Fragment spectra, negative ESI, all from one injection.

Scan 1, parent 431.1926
major [above 50% of base peak]: [59.014 [C2H3O2-]]
moderate [15-50%]: [71.014 [C3H3O2-], 89.024 [C3H5O3-], 269.139]
minor [below 15%]: [61.988, 73.029 [C3H5O2-], 85.029 [C4H5O2-], 88.988, 99.045 [C5H7O2-], 101.024 [C4H5O3-], 113.025 [C5H5O3-], 119.035 [C4H7O4-], 161.046, 165.129, 179.056, 207.139 [C13H19O2-], 209.118, 227.036, 251.129 [C14H19O4-], 255.029, 270.142, 371.208]
Call: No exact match. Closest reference: 12:4+3O fatty acyl hexoside, O=C(O)CC1CCC(=O)C1CC=CCCOC1OC(CO)C(O)C(O)C1O ([M-H]- 387.1661), shifted by +44.0262 (+C2H4O). So [M-H]- of C20H32O10. Treat the relationship as a lead only. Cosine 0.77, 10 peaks. CE 27.5.

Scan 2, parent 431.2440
major [above 50% of base peak]: [145.030 [C9H5O2-]]
moderate [15-50%]: [117.035 [C8H5O-], 119.050 [C8H7O-], 163.040 [C9H7O3-], 431.244 [C25H35O6- precursor]]
minor [below 15%]: [146.033, 285.207 [C16H29O4-]]
Call: Ion C25H35O6-, likely [M-H]- of C25H36O6; structure open. Confidence 0.98. CE 27.5.

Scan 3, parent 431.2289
major [above 50% of base peak]: [59.014 [C2H3O2-]]
moderate [15-50%]: [71.014 [C3H3O2-], 73.029 [C3H5O2-], 101.025 [C4H5O3-]]
minor [below 15%]: [83.014 [C4H3O2-], 85.030 [C4H5O2-], 88.988, 89.024 [C3H5O3-], 113.025 [C5H5O3-], 119.035, 131.035, 143.035 [C6H7O4-], 149.046, 153.092, 161.046 [C6H9O5-], 209.155 [C13H21O2-], 345.191, 371.208 [C19H31O7- (loss of C2H4O2)], 389.219 [C19H33O8- (loss of C2H2O)]]
Call: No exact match. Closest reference: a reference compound, CC(O)C=CC1C(C)C(OC2OC(CO)C(O)C(O)C2O)C(O)CC1(C)C ([M+CH3COO]- 449.2392), shifted by -18.0106 (-H2O). Ion formula C21H35O9-. The link is tentative. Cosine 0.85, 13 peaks. CE 27.5.

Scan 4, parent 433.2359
major [above 50% of base peak]: [78.959 [O3P-], 152.996 [C3H6O5P-]]
minor [below 15%]: [96.970 [H2O4P-], 154.000, 171.007 [C3H8O6P-], 433.236 [C21H38O7P- precursor]]
Call: Ion C21H38O7P-, likely [M-H]- of C21H39O7P; structure open. Class: Glycerophospholipids. Confidence 1.00. CE 27.5.

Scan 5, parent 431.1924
major [above 50% of base peak]: [59.014 [C2H3O2-], 431.192 [C20H31O10- precursor]]
moderate [15-50%]: [179.056 [C6H11O6-], 207.139 [C13H19O2-], 209.118 [C12H17O3-], 269.139 [C14H21O5-]]
minor [below 15%]: [57.034 [C3H5O-], 61.988, 71.014 [C3H3O2-], 73.029, 85.030 [C4H5O2-], 87.009 [C3H3O3-], 99.009 [C4H3O3-], 99.045 [C5H7O2-], 101.024, 109.066 [C7H9O-], 117.020, 121.066, 125.025, 141.020, 161.046 [C6H9O5-], 165.128 [C11H17O-], 189.129, 191.107, 208.142, 210.122, 225.149, 251.129 [C14H19O4-], 270.142, 371.171 [C18H27O8- (loss of C2H4O2)], 413.180]
Call: Composition C20H31O10-; not identified further. Confidence 1.00. CE 27.5.

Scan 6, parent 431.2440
major [above 50% of base peak]: [145.030 [C9H5O2-]]
moderate [15-50%]: [117.035 [C8H5O-], 119.050 [C8H7O-], 163.040 [C9H7O3-], 431.244 [C25H35O6- precursor]]
minor [below 15%]: [146.033, 285.207 [C16H29O4-]]
Call: Ion C25H35O6-, likely [M-H]- of C25H36O6; structure open. Confidence 0.98. CE 27.5.

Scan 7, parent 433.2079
major [above 50% of base peak]: [59.014 [C2H3O2-]]
minor [below 15%]: [61.988, 68.996, 71.014 [C3H3O2-], 85.030, 89.025, 96.960, 101.024, 112.986, 113.025, 161.046, 227.165, 373.187]
Call: Composition C20H33O10-; not identified further. Confidence 1.00. CE 27.5.

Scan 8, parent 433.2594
major [above 50% of base peak]: [145.030 [C9H5O2-]]
moderate [15-50%]: [117.035 [C8H5O-], 119.050 [C8H7O-], 163.040 [C9H7O3-], 433.260 [C25H37O6- precursor]]
minor [below 15%]: [59.014, 61.988, 146.033, 287.223 [C16H31O4-]]
Call: Ion C25H37O6-, likely [M-H]- of C25H38O6; structure open. Confidence 0.99. CE 27.5.
Chance of each structure for C25H38O6 [M-H]-: O=C(O)CCCCCCCC(O)CCCCCCCOC(=O)C=Cc1ccc(O)cc1 (in silico), p=4% | O=C(O)CCCCCCCCC(O)CCCCCCOC(=O)C=Cc1ccc(O)cc1 (in silico), p=4% | O=C(O)CCCCCCCCC(CCCCCCO)OC(=O)C=Cc1ccc(O)cc1 (in silico), p=3% | none of these, p=89%

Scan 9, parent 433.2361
major [above 50% of base peak]: [78.959 [O3P-], 152.996 [C3H6O5P-]]
moderate [15-50%]: [433.236 [C21H38O7P- precursor]]
minor [below 15%]: [96.970 [H2O4P-], 171.007, 279.233]
Call: Ion C21H38O7P-, likely [M-H]- of C21H39O7P; structure open. Class: Glycerophospholipids. Confidence 1.00. CE 27.5.

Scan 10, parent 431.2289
major [above 50% of base peak]: [59.014 [C2H3O2-]]
moderate [15-50%]: [61.988]
minor [below 15%]: [71.014 [C3H3O2-], 88.988, 89.025 [C3H5O3-], 101.025, 113.025, 191.056 [C7H11O6-], 371.170 [C18H27O8- (loss of C3H8O)]]
Call: Composition C21H35O9-; not identified further. Confidence 1.00. CE 27.5.

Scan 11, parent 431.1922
major [above 50% of base peak]: [59.014 [C2H3O2-], 431.192 [C20H31O10- precursor]]
moderate [15-50%]: [165.128 [C11H17O-], 209.118 [C12H17O3-], 269.139 [C14H21O5-]]
minor [below 15%]: [57.035 [C3H5O-], 61.988, 71.014 [C3H3O2-], 73.029, 83.050, 85.030, 87.009 [C3H3O3-], 88.988 [C2HO4-], 89.024, 97.066, 99.009, 99.045, 101.025, 109.066, 161.046 [C6H9O5-], 179.056 [C6H11O6-], 181.123, 189.129, 191.056, 191.108, 207.139 [C13H19O2-], 210.122, 225.150 [C13H21O3-], 251.128 [C14H19O4-], 270.143, 413.182]
Call: Ion C20H31O10-, likely [M-H]- of C20H32O10; structure open. Confidence 0.96. CE 27.5.

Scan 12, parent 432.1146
major [above 50% of base peak]: [61.988]
moderate [15-50%]: [163.077 [C10H11O2-]]
minor [below 15%]: [57.034 [C3H5O-], 59.014 [C2H3O2-], 71.014 [C3H3O2-], 73.030, 88.988, 89.025, 101.025, 113.025, 115.088, 130.087, 161.046 [C6H9O5-], 164.080, 267.098, 268.103, 325.129, 369.121, 414.208]
Call: Precursor ion composition C17H22NO12-; no structure assigned. CE 27.5.

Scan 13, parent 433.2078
major [above 50% of base peak]: [59.014 [C2H3O2-]]
moderate [15-50%]: [61.988]
minor [below 15%]: [71.014 [C3H3O2-], 73.030, 85.030 [C4H5O2-], 89.024 [C3H5O3-], 101.025 [C4H5O3-], 113.025 [C5H5O3-], 119.035, 161.046 [C6H9O5-], 373.185, 374.188, 433.203]
Call: Composition C20H33O10-; not identified further. Confidence 1.00. CE 27.5.

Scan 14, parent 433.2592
major [above 50% of base peak]: [145.030 [C9H5O2-]]
moderate [15-50%]: [117.035 [C8H5O-], 119.050 [C8H7O-], 163.040 [C9H7O3-], 433.260 [C25H37O6- precursor]]
minor [below 15%]: [146.033, 287.223 [C16H31O4-]]
Call: Ion C25H37O6-, likely [M-H]- of C25H38O6; structure open. Confidence 0.99. CE 27.5.
Chance of each structure for C25H38O6 [M-H]-: O=C(O)CCCCCCCC(O)CCCCCCCOC(=O)C=Cc1ccc(O)cc1 (in silico), p=4% | O=C(O)CCCCCCCCC(O)CCCCCCOC(=O)C=Cc1ccc(O)cc1 (in silico), p=4% | O=C(O)CCCCCCCCC(CCCCCCO)OC(=O)C=Cc1ccc(O)cc1 (in silico), p=3% | none of these, p=89%

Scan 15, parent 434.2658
major [above 50% of base peak]: [374.245 [C21H32N3O3- (loss of C2H4O2)]]
moderate [15-50%]: [59.014 [C2H3O2-], 61.988, 203.071 [C12H11O3-]]
minor [below 15%]: [78.959, 134.047, 160.017, 174.032, 232.109, 290.185, 375.247]
Call: Composition C23H36N3O5-; not identified further. Confidence 0.97. CE 27.5.

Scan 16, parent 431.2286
major [above 50% of base peak]: [59.014 [C2H3O2-]]
minor [below 15%]: [61.988, 71.014 [C3H3O2-], 73.029 [C3H5O2-], 85.030 [C4H5O2-], 88.988, 89.025 [C3H5O3-], 101.024 [C4H5O3-], 113.025 [C5H5O3-], 119.035 [C4H7O4-], 161.046 [C6H9O5-], 179.056 [C6H11O6-], 209.118, 269.139, 371.208 [C19H31O7- (loss of C2H4O2)]]
Call: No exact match. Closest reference: Megastigm-5-en-4-one 9-glucoside, CC1=C(CCC(C)OC2OC(CO)C(O)C(O)C2O)C(C)(C)CCC1=O ([M+HCOO]- 417.2130), shifted by +14.0157 (+CH2). Formula C20H34O7, [M+HCOO]-. Likely change: one more CH2 (methylated form or homolog). The link is tentative. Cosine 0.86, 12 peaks. CE 27.5.

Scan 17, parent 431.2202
major [above 50% of base peak]: [152.996 [C3H6O5P-]]
moderate [15-50%]: [78.959 [O3P-]]
minor [below 15%]: [96.970 [H2O4P-], 171.007 [C3H8O6P-], 431.220 [C21H36O7P- precursor]]
Call: [M-H]- of LPA 18:3, C21H37O7P. Confidence 0.97. CE 27.5.

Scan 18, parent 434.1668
major [above 50% of base peak]: [61.988]
moderate [15-50%]: [59.014 [C2H3O2-]]
minor [below 15%]: [60.017, 71.014 [C3H3O2-], 89.024, 96.960, 101.025, 155.108, 349.060, 391.071]
Call: Level 4: C18H28NO11-. CE 27.5.

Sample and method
Study organism: Coriandrum sativum
Mass spectrometer: Q Exactive
Project: Reference metabolome of Coriandrum sativum, several tissues, redundant spectra removed
